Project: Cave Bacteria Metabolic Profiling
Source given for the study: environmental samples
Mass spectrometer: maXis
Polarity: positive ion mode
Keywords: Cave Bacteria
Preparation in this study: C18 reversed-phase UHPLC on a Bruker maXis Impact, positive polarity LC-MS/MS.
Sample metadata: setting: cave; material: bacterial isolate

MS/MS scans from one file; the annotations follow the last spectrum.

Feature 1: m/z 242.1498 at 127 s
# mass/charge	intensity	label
81.0434	11.8	C4H5N2+ loss of C7H15NO3
84.0451	62.3	C4H6NO+ loss of C7H14N2O2
84.0824	26.5	C5H10N+ loss of C6H10N2O3
86.0957	29.5	C5H12N+ loss of C6H8N2O3
95.0667	16.2
97.9906	10.1
98.0654	11.6
101.0698	14.7	C4H9N2O+ loss of C7H11NO2
103.0538	16.2	C8H7+ loss of C3H13N3O3
110.0702	47.9	C5H8N3+ loss of C6H12O3
111.0744	26.7
113.1073	12.2	C6H13N2+ loss of C5H7NO3
120.0825	10.4	C8H10N+ loss of C3H10N2O3
121.0626	18.3	C3H9N2O3+ loss of C8H11N
129.0645	26.9	C5H9N2O2+ loss of C6H11NO
129.1031	13.1	C6H13N2O+ loss of C5H7NO2
141.0665	20.6	C6H9N2O2+ loss of C5H11NO
141.1021	47.8	C7H13N2O+ loss of C4H7NO2
152.1076	13.9	C9H14NO+ loss of C2H6N2O2
154.0765	10.2
156.0759	12.8	C6H10N3O2+ loss of C5H10O
158.0631	10.1
169.1330	33.6	C9H17N2O+ loss of C2H3NO2
170.0566	10.8	C6H8N3O3+ loss of C5H12
183.1438	10.2
197.1287	100.0	C10H17N2O2+ loss of CH3NO
198.1303	12.7
225.1239	16.1	C11H17N2O3+ loss of NH3
Feature 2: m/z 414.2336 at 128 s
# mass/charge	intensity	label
86.0972	10.2	C5H12N+
116.0710	6.5	C5H10NO2+
130.0500	16.3	C5H8NO3+
143.1169	17.1	C7H15N2O+
147.0764	63.1	C5H11N2O3+
148.0808	5.1
157.1340	14.7	C8H17N2O+
171.0772	5.4	C7H11N2O3+
185.1291	6.0	C9H17N2O2+
195.0765	4.5	C9H11N2O3+
196.0603	14.7
213.0861	4.5	C9H13N2O4+
227.1023	15.7	C10H15N2O4+ loss of C8H17N3O2
244.1287	100.0	C10H18N3O4+ loss of C8H14N2O2
245.1315	13.3
Feature 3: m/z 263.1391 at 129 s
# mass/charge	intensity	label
84.0438	25.4	C4H6NO+ loss of C10H13NO2
84.0827	35.7	C5H10N+ loss of C9H9NO3
91.0543	45.0	C7H7+ loss of C7H12N2O3
92.0573	21.4
110.0716	36.9
115.0481	14.9
116.0688	13.9	C5H10NO2+ loss of C9H9NO
120.0808	47.2	C8H10N+ loss of C6H9NO3
129.0673	14.6	C5H9N2O2+ loss of C9H10O
129.1010	14.1	C6H13N2O+ loss of C8H6O2
130.0643	49.7	C9H8N+ loss of C5H11NO3
130.0845	14.3	C6H12NO2+ loss of C8H7NO
131.0694	16.8
132.0806	48.3	C9H10N+ loss of C5H9NO3
144.0795	23.0	C10H10N+ loss of C4H9NO3
147.0917	27.9	C9H11N2+ loss of C5H8O3
147.1138	20.4	C6H15N2O2+ loss of C8H4O
156.0753	13.3
157.0765	32.4	C10H9N2+ loss of C4H10O3
158.0589	13.6	C10H8NO+ loss of C4H11NO2
159.0923	43.8	C10H11N2+ loss of C4H8O3
160.0950	15.2
175.0865	100.0	C10H11N2O+ loss of C4H8O2
175.1178	12.9
194.1280	12.7
203.0814	26.9	C11H11N2O2+ loss of C3H8O
217.1363	12.2	C13H17N2O+ loss of CH2O2
244.1644	21.7

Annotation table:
1 (242.1498): Ion C11H20N3O3+, likely [M+H]+ of C11H19N3O3; structure open.
Ranked candidates for C11H19N3O3 [M+H]+: CC(C)CC1NC(=O)C(CCC(N)=O)NC1=O, p=37% | 3-(5-butan-2-yl-3,6-dioxopiperazin-2-yl)propanamide, CCC(C)C1NC(=O)C(CCC(N)=O)NC1=O (in silico), p=3% | other, p=60%
2 (414.2336): Ion C18H32N5O6+, likely [M+H]+ of C18H31N5O6; structure open. Class: Polypeptides.
Ranked candidates for C18H31N5O6 [M+H]+: CCC(C)C(NC(=O)CN)C(=O)N1CCCC1C(=O)NC(CCC(N)=O)C(=O)O (in silico), p=11% | CC(C)CC(NC(=O)CN)C(=O)N1CCCC1C(=O)NC(CCC(N)=O)C(=O)O (in silico), p=5% | other, p=84%
3 (263.1391): Tentative composition C14H19N2O3+.
